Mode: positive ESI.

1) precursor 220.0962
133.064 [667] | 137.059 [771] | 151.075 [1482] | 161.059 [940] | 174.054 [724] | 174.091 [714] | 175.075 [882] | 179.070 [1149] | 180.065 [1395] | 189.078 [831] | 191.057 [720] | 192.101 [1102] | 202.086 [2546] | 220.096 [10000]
Composition C12H14NO3+; not identified further. Retention 2.0 min.
Annotated peaks: 133.064 = C9H9O+ (loss of C3H5NO2); 137.059 = C8H9O2+ (loss of C4H5NO); 151.075 = C9H11O2+ (loss of C3H3NO); 161.059 = C10H9O2+ (loss of C2H5NO); 174.054 = C10H8NO2+ (loss of C2H6O); 174.091 = C11H12NO+ (loss of CH2O2); 175.075 = C11H11O2+ (loss of CH3NO); 179.070 = C10H11O3+ (loss of C2H3N); 180.065 = C9H10NO3+ (loss of C3H4); 189.078 = C11H11NO2+•; 191.057 = C10H9NO3+•; 192.101 = C11H14NO2+ (loss of CO); 202.086 = C12H12NO2+ (loss of H2O); 220.096 = C12H14NO3+ precursor

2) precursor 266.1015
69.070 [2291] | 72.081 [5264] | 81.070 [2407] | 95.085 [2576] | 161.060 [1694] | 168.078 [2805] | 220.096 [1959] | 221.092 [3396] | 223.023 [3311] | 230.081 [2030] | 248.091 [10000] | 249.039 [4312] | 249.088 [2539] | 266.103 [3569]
Composition C13H16NO5+; not identified further. Retention 2.1 min.
Annotated peaks: 69.070 = C5H9+; 72.081 = C4H10N+; 81.070 = C6H9+; 95.085 = C7H11+; 161.060 = C10H9O2+; 168.078 = C9H12O3+•; 220.096 = C12H14NO3+ (loss of CH2O2); 230.081 = C13H12NO3+ (loss of 2 H2O); 248.091 = C13H14NO4+ (loss of H2O); 266.103 = C13H16NO5+ precursor
Possible structures for C13H15NO5 [M+H]+ (probability): CC12C=CC3(O1)C(C(=O)N1CCCOC13)C2C(=O)O: 0.07; Pyranterrone F, CCCC=Cc1oc2c(c(=O)c1O)C(=O)NC2CO: 0.03; other: 0.90

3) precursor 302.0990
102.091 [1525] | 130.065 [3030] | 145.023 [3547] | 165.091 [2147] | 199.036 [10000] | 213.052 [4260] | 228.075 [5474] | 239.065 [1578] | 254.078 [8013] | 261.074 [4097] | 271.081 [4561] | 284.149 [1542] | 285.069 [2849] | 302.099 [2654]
Ion C14H17NNaO5+, likely [M+Na]+ of C14H17NO5; structure open. Retention 2.1 min.
Annotated peaks: 102.091 = C5H12NO+; 130.065 = C9H8N+; 165.091 = C10H13O2+; 199.036 = C10H8NaO3+; 213.052 = C11H10NaO3+ (loss of C3H7NO2); 228.075 = C12H13NaO3+•; 254.078 = C13H13NNaO3+ (loss of CH4O2); 261.074 = C12H14NaO5+ (loss of C2H3N); 271.081 = C13H14NNaO4+•; 302.099 = C14H17NNaO5+ precursor
Possible structures for C14H17NO5 [M+Na]+ (probability): C=C1C(O)C2(C(=O)N1OC)C(=CCC)C=CC(=O)C2O: 0.24; CCC=C1C=CC(=O)C(O)C12C(=O)N(OC)C1(C)OC21: 0.08; C=C1C2OC3(O)CC4OC3C2(C(=O)N1OC)C4C=CC: 0.03; other: 0.65

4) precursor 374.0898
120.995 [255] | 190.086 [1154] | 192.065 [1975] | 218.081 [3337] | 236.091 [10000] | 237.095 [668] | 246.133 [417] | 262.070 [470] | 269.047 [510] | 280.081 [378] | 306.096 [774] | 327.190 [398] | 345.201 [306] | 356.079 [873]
Precursor ion composition C15H20NO8S+; no structure assigned. Retention 2.1 min.
Annotated peaks: 190.086 = C11H12NO2+; 192.065 = C10H10NO3+; 218.081 = C12H12NO3+; 236.091 = C12H14NO4+; 262.070 = C13H12NO5+; 269.047 = C12H13O5S+; 306.096 = C15H16NO6+ (loss of H4O2S); 356.079 = C15H18NO7S+ (loss of H2O)

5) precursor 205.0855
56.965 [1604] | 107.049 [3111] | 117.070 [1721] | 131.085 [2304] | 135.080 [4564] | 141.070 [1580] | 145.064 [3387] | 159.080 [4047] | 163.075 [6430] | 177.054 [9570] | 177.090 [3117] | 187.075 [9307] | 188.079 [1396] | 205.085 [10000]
Composition C12H13O3+; not identified further. Retention 2.1 min.
Annotated peaks: 107.049 = C7H7O+ (loss of C5H6O2); 117.070 = C9H9+ (loss of C3H4O3); 131.085 = C10H11+ (loss of C2H2O3); 135.080 = C9H11O+ (loss of C3H2O2); 141.070 = C11H9+ (loss of CH2O2 + H2O); 145.064 = C10H9O+ (loss of C2H4O2); 159.080 = C11H11O+ (loss of CH2O2); 163.075 = C10H11O2+ (loss of C2H2O); 177.054 = C10H9O3+ (loss of C2H4); 177.090 = C11H13O2+ (loss of CO); 187.075 = C12H11O2+ (loss of H2O); 205.085 = C12H13O3+ precursor

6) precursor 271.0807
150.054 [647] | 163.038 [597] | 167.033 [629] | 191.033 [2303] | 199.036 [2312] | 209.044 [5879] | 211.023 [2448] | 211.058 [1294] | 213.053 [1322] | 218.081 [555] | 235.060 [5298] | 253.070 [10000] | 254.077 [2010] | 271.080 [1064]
Composition C12H15O7+; not identified further. Retention 2.1 min.
Annotated peaks: 163.038 = C9H7O3+; 167.033 = C8H7O4+; 191.033 = C10H7O4+ (loss of C2H8O3); 209.044 = C10H9O5+ (loss of C2H6O2); 211.023 = C9H7O6+ (loss of C3H8O); 235.060 = C12H11O5+ (loss of 2 H2O); 253.070 = C12H13O6+ (loss of H2O); 254.077 = C12H14O6+•; 271.080 = C12H15O7+ precursor

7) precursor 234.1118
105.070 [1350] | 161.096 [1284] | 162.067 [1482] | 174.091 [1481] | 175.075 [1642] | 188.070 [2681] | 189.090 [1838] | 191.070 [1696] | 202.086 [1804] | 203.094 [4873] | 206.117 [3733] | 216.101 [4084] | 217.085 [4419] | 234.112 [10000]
Composition C13H16NO3+; not identified further. Retention 2.1 min.
Annotated peaks: 105.070 = C8H9+; 161.096 = C11H13O+ (loss of C2H3NO2); 162.067 = C10H10O2+•; 174.091 = C11H12NO+ (loss of C2H4O2); 175.075 = C11H11O2+ (loss of C2H5NO); 188.070 = C11H10NO2+ (loss of C2H6O); 189.090 = C12H13O2+ (loss of CH3NO); 191.070 = C11H11O3+ (loss of C2H5N); 202.086 = C12H12NO2+ (loss of CH4O); 203.094 = C12H13NO2+•; 206.117 = C12H16NO2+ (loss of CO); 216.101 = C13H14NO2+ (loss of H2O); 217.085 = C13H13O3+ (loss of NH3); 234.112 = C13H16NO3+ precursor

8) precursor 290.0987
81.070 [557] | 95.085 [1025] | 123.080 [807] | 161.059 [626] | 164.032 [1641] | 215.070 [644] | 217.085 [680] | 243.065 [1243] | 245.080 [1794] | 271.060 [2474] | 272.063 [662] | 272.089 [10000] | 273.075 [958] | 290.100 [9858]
Ion C13H17NNaO5+, likely [M+Na]+ of C13H17NO5; structure open. Retention 2.1 min.
Annotated peaks: 81.070 = C6H9+; 95.085 = C7H11+; 123.080 = C8H11O+; 161.059 = C10H9O2+; 164.032 = C6H7NNaO3+; 215.070 = C13H11O3+ (loss of H6NNaO2); 217.085 = C13H13O3+ (loss of H4NNaO2); 272.089 = C13H15NNaO4+ (loss of H2O); 290.100 = C13H17NNaO5+ precursor

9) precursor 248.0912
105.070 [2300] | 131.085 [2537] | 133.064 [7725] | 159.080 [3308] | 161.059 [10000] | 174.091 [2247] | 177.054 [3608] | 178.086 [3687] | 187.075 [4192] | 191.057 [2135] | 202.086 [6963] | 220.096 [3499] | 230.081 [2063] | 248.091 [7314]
Composition C13H14NO4+; not identified further. Retention 2.1 min.
Annotated peaks: 105.070 = C8H9+; 131.085 = C10H11+; 133.064 = C9H9O+; 159.080 = C11H11O+ (loss of C2H3NO3); 161.059 = C10H9O2+ (loss of C3H5NO2); 174.091 = C11H12NO+ (loss of C2H2O3); 177.054 = C10H9O3+ (loss of C3H5NO); 178.086 = C10H12NO2+ (loss of C3H2O2); 187.075 = C12H11O2+ (loss of CH3NO2); 191.057 = C10H9NO3+•; 202.086 = C12H12NO2+ (loss of CH2O2); 220.096 = C12H14NO3+ (loss of CO); 230.081 = C13H12NO3+ (loss of H2O); 248.091 = C13H14NO4+ precursor

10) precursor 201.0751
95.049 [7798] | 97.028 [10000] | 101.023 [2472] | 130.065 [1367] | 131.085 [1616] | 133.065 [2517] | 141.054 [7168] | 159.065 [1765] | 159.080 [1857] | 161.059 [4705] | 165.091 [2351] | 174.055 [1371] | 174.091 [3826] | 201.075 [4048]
Composition C9H13O5+; not identified further. Retention 2.2 min.
Annotated peaks: 95.049 = C6H7O+; 97.028 = C5H5O2+; 101.023 = C4H5O3+; 141.054 = C7H9O3+ (loss of C2H4O2); 159.065 = C7H11O4+ (loss of C2H2O); 201.075 = C9H13O5+ precursor

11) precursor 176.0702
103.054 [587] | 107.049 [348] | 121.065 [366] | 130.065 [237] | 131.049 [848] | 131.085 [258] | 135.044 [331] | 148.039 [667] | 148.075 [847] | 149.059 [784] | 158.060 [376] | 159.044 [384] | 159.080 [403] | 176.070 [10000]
Composition C10H10NO2+; not identified further. Retention 2.2 min.
Annotated peaks: 103.054 = C8H7+ (loss of C2H3NO2); 107.049 = C7H7O+ (loss of C3H3NO); 121.065 = C8H9O+ (loss of C2HNO); 130.065 = C9H8N+ (loss of CH2O2); 131.049 = C9H7O+ (loss of CH3NO); 135.044 = C8H7O2+ (loss of C2H3N); 148.039 = C8H6NO2+ (loss of C2H4); 148.075 = C9H10NO+ (loss of CO); 149.059 = C9H9O2+ (loss of HCN); 158.060 = C10H8NO+ (loss of H2O); 159.044 = C10H7O2+ (loss of NH3); 176.070 = C10H10NO2+ precursor

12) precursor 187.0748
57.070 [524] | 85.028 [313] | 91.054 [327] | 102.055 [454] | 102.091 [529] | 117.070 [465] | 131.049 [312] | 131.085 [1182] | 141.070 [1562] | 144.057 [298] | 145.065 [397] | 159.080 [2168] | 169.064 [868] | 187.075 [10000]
Composition C12H11O2+; not identified further. Retention 2.2 min.
Annotated peaks: 85.028 = C4H5O2+; 91.054 = C7H7+ (loss of C5H4O2); 117.070 = C9H9+ (loss of C3H2O2); 131.049 = C9H7O+ (loss of C3H4O); 131.085 = C10H11+ (loss of C2O2); 141.070 = C11H9+ (loss of CH2O2); 144.057 = C10H8O+•; 145.065 = C10H9O+ (loss of C2H2O); 159.080 = C11H11O+ (loss of CO); 169.064 = C12H9O+ (loss of H2O); 187.075 = C12H11O2+ precursor

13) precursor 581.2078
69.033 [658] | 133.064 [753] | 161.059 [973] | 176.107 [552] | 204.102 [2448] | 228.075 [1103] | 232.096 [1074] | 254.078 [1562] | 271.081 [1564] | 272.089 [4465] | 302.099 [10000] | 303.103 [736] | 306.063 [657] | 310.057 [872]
Composition C28H34N2NaO10+; not identified further. Another ion of the same compound would help confirm this. Retention 2.3 min.
Annotated peaks: 69.033 = C4H5O+; 133.064 = C9H9O+; 161.059 = C10H9O2+; 176.107 = C11H14NO+; 204.102 = C12H14NO2+; 228.075 = C12H13NaO3+•; 232.096 = C13H14NO3+; 254.078 = C13H13NNaO3+; 271.081 = C12H15O7+; 272.089 = C13H15NNaO4+; 302.099 = C14H17NNaO5+

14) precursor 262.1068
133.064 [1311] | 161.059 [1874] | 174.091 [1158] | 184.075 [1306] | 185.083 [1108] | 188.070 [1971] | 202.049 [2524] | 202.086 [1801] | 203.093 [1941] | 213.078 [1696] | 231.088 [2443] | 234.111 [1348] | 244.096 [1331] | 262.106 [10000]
Formula only (level 4): ion C14H16NO4+; adduct uncertain. Retention 2.3 min.
Annotated peaks: 133.064 = C9H9O+; 161.059 = C10H9O2+; 174.091 = C11H12NO+ (loss of C3H4O3); 184.075 = C12H10NO+ (loss of C2H6O3); 185.083 = C12H11NO+•; 188.070 = C11H10NO2+ (loss of C3H6O2); 202.049 = C11H8NO3+ (loss of C3H8O); 202.086 = C12H12NO2+ (loss of C2H4O2); 203.093 = C12H13NO2+•; 213.078 = C13H11NO2+•; 231.088 = C13H13NO3+•; 244.096 = C14H14NO3+ (loss of H2O); 262.106 = C14H16NO4+ precursor

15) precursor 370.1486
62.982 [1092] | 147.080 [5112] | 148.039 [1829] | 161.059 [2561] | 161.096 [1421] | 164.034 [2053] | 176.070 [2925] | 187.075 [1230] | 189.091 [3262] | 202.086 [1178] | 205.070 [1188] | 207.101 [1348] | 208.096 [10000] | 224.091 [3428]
Tentative composition C17H24NO8+. Retention 2.4 min.
Annotated peaks: 147.080 = C10H11O+; 148.039 = C8H6NO2+; 161.059 = C10H9O2+; 161.096 = C11H13O+; 164.034 = C8H6NO3+; 176.070 = C10H10NO2+; 187.075 = C12H11O2+; 189.091 = C12H13O2+; 202.086 = C12H12NO2+; 205.070 = C8H13O6+; 207.101 = C12H15O3+; 208.096 = C11H14NO3+; 224.091 = C11H14NO4+

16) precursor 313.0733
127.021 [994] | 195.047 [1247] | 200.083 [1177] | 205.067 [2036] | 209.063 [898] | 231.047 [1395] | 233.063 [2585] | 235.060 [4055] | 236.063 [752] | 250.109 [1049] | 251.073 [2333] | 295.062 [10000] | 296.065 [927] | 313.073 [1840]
Ion C14H17O6S+, likely [M+H]+ of C14H16O6S; structure open. Retention 2.4 min.
Annotated peaks: 127.021 = C6H7OS+; 195.047 = C10H11O2S+; 200.083 = C13H12O2+•; 205.067 = C12H13OS+; 209.063 = C11H13O2S+; 231.047 = C13H11O2S+ (loss of CH6O4); 233.063 = C13H13O2S+ (loss of CH4O4); 235.060 = C12H11O5+ (loss of C2H6OS); 251.073 = C13H15O3S+ (loss of CH2O3); 295.062 = C14H15O5S+ (loss of H2O); 313.073 = C14H17O6S+ precursor

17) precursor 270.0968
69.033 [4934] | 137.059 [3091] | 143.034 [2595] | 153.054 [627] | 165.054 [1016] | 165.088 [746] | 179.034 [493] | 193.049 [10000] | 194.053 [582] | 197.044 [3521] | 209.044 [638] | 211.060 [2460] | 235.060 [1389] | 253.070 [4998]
Composition C12H16NO6+; not identified further. Retention 2.5 min.
Annotated peaks: 69.033 = C4H5O+; 137.059 = C8H9O2+; 143.034 = C6H7O4+; 153.054 = C8H9O3+; 165.054 = C9H9O3+; 179.034 = C9H7O4+ (loss of C3H9NO2); 193.049 = C10H9O4+ (loss of C2H7NO2); 197.044 = C9H9O5+ (loss of C3H7NO); 209.044 = C10H9O5+ (loss of C2H7NO); 211.060 = C10H11O5+ (loss of C2H5NO); 235.060 = C12H11O5+ (loss of H2O + NH3); 253.070 = C12H13O6+ (loss of NH3)

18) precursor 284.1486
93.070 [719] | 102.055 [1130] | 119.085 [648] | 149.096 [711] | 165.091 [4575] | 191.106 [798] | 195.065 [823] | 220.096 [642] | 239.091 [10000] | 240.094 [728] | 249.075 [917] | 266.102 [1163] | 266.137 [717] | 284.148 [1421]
Composition C14H22NO5+; not identified further. Retention 2.5 min.
Annotated peaks: 93.070 = C7H9+; 102.055 = C4H8NO2+; 119.085 = C9H11+; 149.096 = C10H13O+; 165.091 = C10H13O2+; 191.106 = C12H15O2+ (loss of C2H7NO3); 195.065 = C10H11O4+ (loss of C4H11NO); 220.096 = C12H14NO3+ (loss of C2H8O2); 239.091 = C12H15O5+ (loss of C2H7N); 266.137 = C14H20NO4+ (loss of H2O); 284.148 = C14H22NO5+ precursor

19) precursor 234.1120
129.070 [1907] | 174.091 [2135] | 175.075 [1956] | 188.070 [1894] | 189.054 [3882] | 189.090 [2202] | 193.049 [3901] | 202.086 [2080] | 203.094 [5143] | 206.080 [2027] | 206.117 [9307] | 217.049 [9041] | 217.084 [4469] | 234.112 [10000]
Composition C13H16NO3+; not identified further. Retention 2.5 min.
Annotated peaks: 129.070 = C10H9+; 174.091 = C11H12NO+ (loss of C2H4O2); 175.075 = C11H11O2+ (loss of C2H5NO); 188.070 = C11H10NO2+ (loss of C2H6O); 189.054 = C11H9O3+ (loss of C2H7N); 189.090 = C12H13O2+ (loss of CH3NO); 202.086 = C12H12NO2+ (loss of CH4O); 203.094 = C12H13NO2+•; 206.080 = C11H12NO3+ (loss of C2H4); 206.117 = C12H16NO2+ (loss of CO); 217.084 = C13H13O3+ (loss of NH3); 234.112 = C13H16NO3+ precursor

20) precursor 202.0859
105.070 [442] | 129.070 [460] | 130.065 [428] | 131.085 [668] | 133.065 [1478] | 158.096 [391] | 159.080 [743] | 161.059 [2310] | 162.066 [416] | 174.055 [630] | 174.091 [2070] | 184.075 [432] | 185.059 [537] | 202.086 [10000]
Composition C12H12NO2+; not identified further. Retention 2.5 min.
Annotated peaks: 105.070 = C8H9+ (loss of C4H3NO2); 129.070 = C10H9+ (loss of C2H3NO2); 130.065 = C9H8N+ (loss of C3H4O2); 131.085 = C10H11+ (loss of C2HNO2); 133.065 = C9H9O+ (loss of C3H3NO); 158.096 = C11H12N+ (loss of CO2); 159.080 = C11H11O+ (loss of HNCO); 161.059 = C10H9O2+ (loss of C2H3N); 162.066 = C10H10O2+•; 174.055 = C10H8NO2+ (loss of C2H4); 174.091 = C11H12NO+ (loss of CO); 184.075 = C12H10NO+ (loss of H2O); 185.059 = C12H9O2+ (loss of NH3); 202.086 = C12H12NO2+ precursor

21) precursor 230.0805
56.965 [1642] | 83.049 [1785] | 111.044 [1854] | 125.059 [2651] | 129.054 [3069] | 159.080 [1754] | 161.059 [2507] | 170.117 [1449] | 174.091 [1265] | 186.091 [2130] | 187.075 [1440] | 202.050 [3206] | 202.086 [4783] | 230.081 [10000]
Ion C13H12NO3+, likely [M+H]+ of C13H11NO3; structure open. Retention 2.5 min.
Annotated peaks: 83.049 = C5H7O+; 111.044 = C6H7O2+; 125.059 = C7H9O2+; 159.080 = C11H11O+ (loss of C2HNO2); 161.059 = C10H9O2+ (loss of C3H3NO); 174.091 = C11H12NO+ (loss of C2O2); 186.091 = C12H12NO+ (loss of CO2); 187.075 = C12H11O2+ (loss of HNCO); 202.050 = C11H8NO3+ (loss of C2H4); 202.086 = C12H12NO2+ (loss of CO); 230.081 = C13H12NO3+ precursor

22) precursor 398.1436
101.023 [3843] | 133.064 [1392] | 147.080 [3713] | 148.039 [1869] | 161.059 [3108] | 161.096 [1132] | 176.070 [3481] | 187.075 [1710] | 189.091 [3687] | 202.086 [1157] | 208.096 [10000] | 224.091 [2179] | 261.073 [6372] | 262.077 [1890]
Ion C18H24NO9+, likely [M+H]+ of C18H23NO9; structure open. Retention 2.5 min.
Annotated peaks: 101.023 = C4H5O3+; 133.064 = C9H9O+; 147.080 = C10H11O+; 148.039 = C8H6NO2+; 161.059 = C10H9O2+; 161.096 = C11H13O+; 176.070 = C10H10NO2+; 187.075 = C12H11O2+; 189.091 = C12H13O2+; 202.086 = C12H12NO2+; 208.096 = C11H14NO3+; 224.091 = C11H14NO4+

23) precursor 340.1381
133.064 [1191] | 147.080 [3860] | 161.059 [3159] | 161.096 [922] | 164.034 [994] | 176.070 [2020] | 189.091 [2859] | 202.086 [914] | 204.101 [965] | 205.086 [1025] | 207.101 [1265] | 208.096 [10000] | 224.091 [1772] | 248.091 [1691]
Ion C16H22NO7+, likely [M+H]+ of C16H21NO7; structure open. Retention 2.6 min.
Annotated peaks: 133.064 = C9H9O+; 147.080 = C10H11O+; 161.059 = C10H9O2+; 161.096 = C11H13O+; 164.034 = C8H6NO3+; 176.070 = C10H10NO2+; 189.091 = C12H13O2+; 202.086 = C12H12NO2+; 204.101 = C12H14NO2+; 205.086 = C12H13O3+; 207.101 = C12H15O3+; 208.096 = C11H14NO3+; 224.091 = C11H14NO4+; 248.091 = C13H14NO4+ (loss of C3H8O3)

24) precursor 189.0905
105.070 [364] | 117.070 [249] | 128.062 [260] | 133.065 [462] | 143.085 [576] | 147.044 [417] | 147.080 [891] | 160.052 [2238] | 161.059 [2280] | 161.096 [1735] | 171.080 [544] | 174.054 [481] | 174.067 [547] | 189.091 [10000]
Composition C12H13O2+; not identified further. Retention 2.6 min.
Annotated peaks: 105.070 = C8H9+ (loss of C4H4O2); 117.070 = C9H9+ (loss of C3H4O2); 128.062 = C10H8+•; 133.065 = C9H9O+ (loss of C3H4O); 143.085 = C11H11+ (loss of CH2O2); 147.044 = C9H7O2+ (loss of C3H6); 147.080 = C10H11O+ (loss of C2H2O); 160.052 = C10H8O2+•; 161.059 = C10H9O2+ (loss of C2H4); 161.096 = C11H13O+ (loss of CO); 171.080 = C12H11O+ (loss of H2O); 174.067 = C11H10O2+•; 189.091 = C12H13O2+ precursor

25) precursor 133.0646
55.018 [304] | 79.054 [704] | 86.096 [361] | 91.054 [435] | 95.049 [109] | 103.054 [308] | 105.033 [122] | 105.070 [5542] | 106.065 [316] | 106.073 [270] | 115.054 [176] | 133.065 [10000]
Composition C9H9O+; not identified further. Retention 2.7 min.
Annotated peaks: 55.018 = C3H3O+ (loss of C6H6); 79.054 = C6H7+ (loss of C3H2O); 91.054 = C7H7+ (loss of C2H2O); 103.054 = C8H7+ (loss of CH2O); 105.070 = C8H9+ (loss of CO); 133.065 = C9H9O+ precursor

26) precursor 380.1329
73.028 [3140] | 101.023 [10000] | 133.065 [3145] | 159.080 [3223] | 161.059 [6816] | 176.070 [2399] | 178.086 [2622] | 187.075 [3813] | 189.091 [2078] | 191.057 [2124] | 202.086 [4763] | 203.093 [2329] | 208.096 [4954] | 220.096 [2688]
Composition C18H22NO8+; not identified further. Retention 2.7 min.
Annotated peaks: 73.028 = C3H5O2+; 101.023 = C4H5O3+; 133.065 = C9H9O+; 159.080 = C11H11O+; 161.059 = C10H9O2+; 176.070 = C10H10NO2+; 178.086 = C10H12NO2+; 187.075 = C12H11O2+; 189.091 = C12H13O2+; 191.057 = C10H9NO3+•; 202.086 = C12H12NO2+; 203.093 = C12H13NO2+•; 208.096 = C11H14NO3+; 220.096 = C12H14NO3+

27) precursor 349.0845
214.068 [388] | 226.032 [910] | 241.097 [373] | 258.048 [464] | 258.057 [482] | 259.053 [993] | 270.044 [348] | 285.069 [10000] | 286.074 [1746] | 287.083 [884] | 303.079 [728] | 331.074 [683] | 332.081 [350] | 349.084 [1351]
Ion C16H17N2O5S+, likely [M+H]+ of C16H16N2O5S; structure open. Retention 2.7 min.
Annotated peaks: 226.032 = C13H8NOS+; 259.053 = C13H11N2O2S+ (loss of C3H6O3); 285.069 = C15H13N2O2S+ (loss of CH2O2 + H2O); 303.079 = C15H15N2O3S+ (loss of CH2O2); 331.074 = C16H15N2O4S+ (loss of H2O); 349.084 = C16H17N2O5S+ precursor

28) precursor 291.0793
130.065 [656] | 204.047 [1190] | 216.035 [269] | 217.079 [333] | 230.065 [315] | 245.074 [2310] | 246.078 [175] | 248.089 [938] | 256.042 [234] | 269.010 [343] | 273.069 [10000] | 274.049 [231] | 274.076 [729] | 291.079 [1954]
Composition C14H15N2O3S+; not identified further. Retention 2.7 min.
Annotated peaks: 130.065 = C9H8N+; 204.047 = C11H10NOS+ (loss of C3H5NO2); 245.074 = C13H13N2OS+ (loss of CH2O2); 273.069 = C14H13N2O2S+ (loss of H2O); 291.079 = C14H15N2O3S+ precursor

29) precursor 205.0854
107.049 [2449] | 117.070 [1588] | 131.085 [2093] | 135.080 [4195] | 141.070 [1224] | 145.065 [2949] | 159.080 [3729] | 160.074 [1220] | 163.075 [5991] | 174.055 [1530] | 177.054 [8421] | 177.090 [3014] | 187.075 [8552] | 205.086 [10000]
Composition C12H13O3+; not identified further. Retention 2.8 min.
Annotated peaks: 107.049 = C7H7O+ (loss of C5H6O2); 117.070 = C9H9+ (loss of C3H4O3); 131.085 = C10H11+ (loss of C2H2O3); 135.080 = C9H11O+ (loss of C3H2O2); 141.070 = C11H9+ (loss of CH2O2 + H2O); 145.065 = C10H9O+ (loss of C2H4O2); 159.080 = C11H11O+ (loss of CH2O2); 163.075 = C10H11O2+ (loss of C2H2O); 177.054 = C10H9O3+ (loss of C2H4); 177.090 = C11H13O2+ (loss of CO); 187.075 = C12H11O2+ (loss of H2O); 205.086 = C12H13O3+ precursor

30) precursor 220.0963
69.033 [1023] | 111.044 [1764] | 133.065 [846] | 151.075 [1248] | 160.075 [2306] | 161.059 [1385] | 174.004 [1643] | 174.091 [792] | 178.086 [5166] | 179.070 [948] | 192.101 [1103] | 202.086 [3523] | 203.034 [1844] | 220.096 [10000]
Composition C12H14NO3+; not identified further. Retention 2.8 min.
Annotated peaks: 69.033 = C4H5O+; 111.044 = C6H7O2+; 133.065 = C9H9O+ (loss of C3H5NO2); 151.075 = C9H11O2+ (loss of C3H3NO); 160.075 = C10H10NO+ (loss of C2H4O2); 161.059 = C10H9O2+ (loss of C2H5NO); 174.091 = C11H12NO+ (loss of CH2O2); 178.086 = C10H12NO2+ (loss of C2H2O); 179.070 = C10H11O3+ (loss of C2H3N); 192.101 = C11H14NO2+ (loss of CO); 202.086 = C12H12NO2+ (loss of H2O); 220.096 = C12H14NO3+ precursor

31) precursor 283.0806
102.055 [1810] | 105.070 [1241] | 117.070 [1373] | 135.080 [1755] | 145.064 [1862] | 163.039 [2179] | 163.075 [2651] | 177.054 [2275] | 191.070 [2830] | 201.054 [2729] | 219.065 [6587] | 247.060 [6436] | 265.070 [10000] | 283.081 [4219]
Ion C13H15O7+, likely [M+H]+ of C13H14O7; structure open. Retention 2.8 min.
Annotated peaks: 105.070 = C8H9+; 117.070 = C9H9+; 135.080 = C9H11O+; 145.064 = C10H9O+; 163.039 = C9H7O3+; 163.075 = C10H11O2+; 177.054 = C10H9O3+; 191.070 = C11H11O3+ (loss of C2H4O4); 201.054 = C12H9O3+ (loss of CH6O4); 219.065 = C12H11O4+ (loss of CH2O2 + H2O); 247.060 = C13H11O5+ (loss of 2 H2O); 265.070 = C13H13O6+ (loss of H2O); 283.081 = C13H15O7+ precursor

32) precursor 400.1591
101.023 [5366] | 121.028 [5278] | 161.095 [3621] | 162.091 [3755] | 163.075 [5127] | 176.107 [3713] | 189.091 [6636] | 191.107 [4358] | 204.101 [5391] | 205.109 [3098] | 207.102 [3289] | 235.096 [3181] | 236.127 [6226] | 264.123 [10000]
Composition C18H26NO9+; not identified further. Retention 2.9 min.
Annotated peaks: 101.023 = C4H5O3+; 121.028 = C7H5O2+; 161.095 = C11H13O+; 162.091 = C10H12NO+; 163.075 = C10H11O2+; 176.107 = C11H14NO+; 189.091 = C12H13O2+; 191.107 = C12H15O2+; 204.101 = C12H14NO2+; 205.109 = C12H15NO2+•; 207.102 = C12H15O3+; 235.096 = C13H15O4+; 236.127 = C13H18NO3+; 264.123 = C14H18NO4+

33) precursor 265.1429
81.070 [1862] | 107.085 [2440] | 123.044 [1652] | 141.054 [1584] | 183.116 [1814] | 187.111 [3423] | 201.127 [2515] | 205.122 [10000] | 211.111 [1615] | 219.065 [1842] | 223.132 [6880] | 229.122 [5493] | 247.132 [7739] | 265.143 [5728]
Composition C15H21O4+; not identified further. Retention 2.9 min.
Annotated peaks: 81.070 = C6H9+; 107.085 = C8H11+; 123.044 = C7H7O2+; 141.054 = C7H9O3+; 183.116 = C14H15+ (loss of CH6O4); 187.111 = C13H15O+ (loss of C2H6O3); 201.127 = C14H17O+ (loss of CH2O2 + H2O); 205.122 = C13H17O2+ (loss of C2H4O2); 211.111 = C15H15O+ (loss of 3 H2O); 223.132 = C13H19O3+ (loss of C2H2O); 229.122 = C15H17O2+ (loss of 2 H2O); 247.132 = C15H19O3+ (loss of H2O); 265.143 = C15H21O4+ precursor

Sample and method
Organism: Alternaria
Acquired on: Q Exactive
Time: 3 weeks
Method: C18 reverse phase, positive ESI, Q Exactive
Material: fungal culture extract
Extract: ethyl acetate
Study: Chemical and Genetic Fungal Diversity
